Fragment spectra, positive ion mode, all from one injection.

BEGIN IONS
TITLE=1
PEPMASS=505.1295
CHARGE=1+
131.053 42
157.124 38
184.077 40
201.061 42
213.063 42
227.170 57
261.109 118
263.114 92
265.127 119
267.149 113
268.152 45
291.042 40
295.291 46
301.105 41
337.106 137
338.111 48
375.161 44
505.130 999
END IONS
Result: C22H26NaO12+; most likely C22H26O12 as [M+Na]+. No structure assigned. Class: Tannins. This ion alone may not settle the call. It comes off at 2.9 min.
Peaks: m/z 201.061 C5H13O8+; m/z 261.109 C13H18NaO4+; m/z 263.114 C11H19O7+; m/z 265.127 C11H21O7+; m/z 505.130 C22H26NaO12+ (precursor)

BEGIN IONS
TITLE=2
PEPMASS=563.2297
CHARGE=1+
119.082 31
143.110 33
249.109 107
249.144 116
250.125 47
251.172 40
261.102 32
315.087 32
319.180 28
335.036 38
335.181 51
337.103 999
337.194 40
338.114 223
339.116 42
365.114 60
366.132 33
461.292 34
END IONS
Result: Ion C32H33F2N2O5+; neutral C32H32F2N2O5, RDBE 17; structure open. It comes off at 3.7 min.

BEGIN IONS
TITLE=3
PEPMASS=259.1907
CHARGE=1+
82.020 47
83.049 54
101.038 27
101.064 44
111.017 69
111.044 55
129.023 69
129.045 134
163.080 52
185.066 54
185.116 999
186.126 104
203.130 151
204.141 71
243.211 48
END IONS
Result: C14H27O4+; most likely C14H26O4 as [M+H]+. No structure assigned. Class: Fatty Acyls. It comes off at 6.2 min.
Peaks: m/z 83.049 C5H7O+; m/z 111.044 C6H7O2+; m/z 185.116 C10H17O3+
Chance of each structure for C14H26O4 [M+H]+: dibutyladipate, CCCCOC(=O)CCCCC(=O)OCCCC: 25%; Diisobutyl adipate, CC(C)COC(=O)CCCCC(=O)OCC(C)C: 16%; something else: 59%

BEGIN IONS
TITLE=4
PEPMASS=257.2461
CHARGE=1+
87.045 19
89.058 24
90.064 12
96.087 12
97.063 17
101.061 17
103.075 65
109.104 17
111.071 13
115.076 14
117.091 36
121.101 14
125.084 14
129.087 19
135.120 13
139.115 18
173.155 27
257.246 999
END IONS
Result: The ion is C16H33O2+. Class: Fatty Acyls. It comes off at 7.6 min.
Peaks: m/z 87.045 C4H7O2+; m/z 97.063 C6H9O+; m/z 101.061 C5H9O2+; m/z 103.075 C5H11O2+; m/z 115.076 C6H11O2+; m/z 117.091 C6H13O2+; m/z 121.101 C9H13+; m/z 173.155 C10H21O2+; m/z 257.246 C16H33O2+ (precursor)
Chance of each structure for C16H32O2 [M+H]+: Methyl pentadecanoate, CCCCCCCCCCCCCCC(=O)OC: 46%; something else: 54%

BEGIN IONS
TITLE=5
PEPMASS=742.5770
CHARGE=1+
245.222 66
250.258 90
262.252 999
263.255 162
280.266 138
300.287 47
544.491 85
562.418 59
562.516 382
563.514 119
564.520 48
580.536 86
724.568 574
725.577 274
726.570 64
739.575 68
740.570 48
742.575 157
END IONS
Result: C42H80NO9+; most likely C42H79NO9 as [M+H]+. No structure assigned. Class: Sphingolipids. It comes off at 8.9 min.
Peaks: m/z 262.252 C18H32N+; m/z 280.266 C18H34NO+; m/z 300.287 C18H38NO2+; m/z 544.491 C32H66NO5+; m/z 562.516 C36H68NO3+; m/z 563.514 C40H67O+; m/z 580.536 C36H70NO4+; m/z 724.568 C42H78NO8+

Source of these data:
Species: Homo sapiens
MS platform: maXis
Material: skin swab
Treatment: decomposition of donor body outdoors
Method: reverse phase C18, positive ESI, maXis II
Extract: 80% methanol
Clinical group: deceased
Title: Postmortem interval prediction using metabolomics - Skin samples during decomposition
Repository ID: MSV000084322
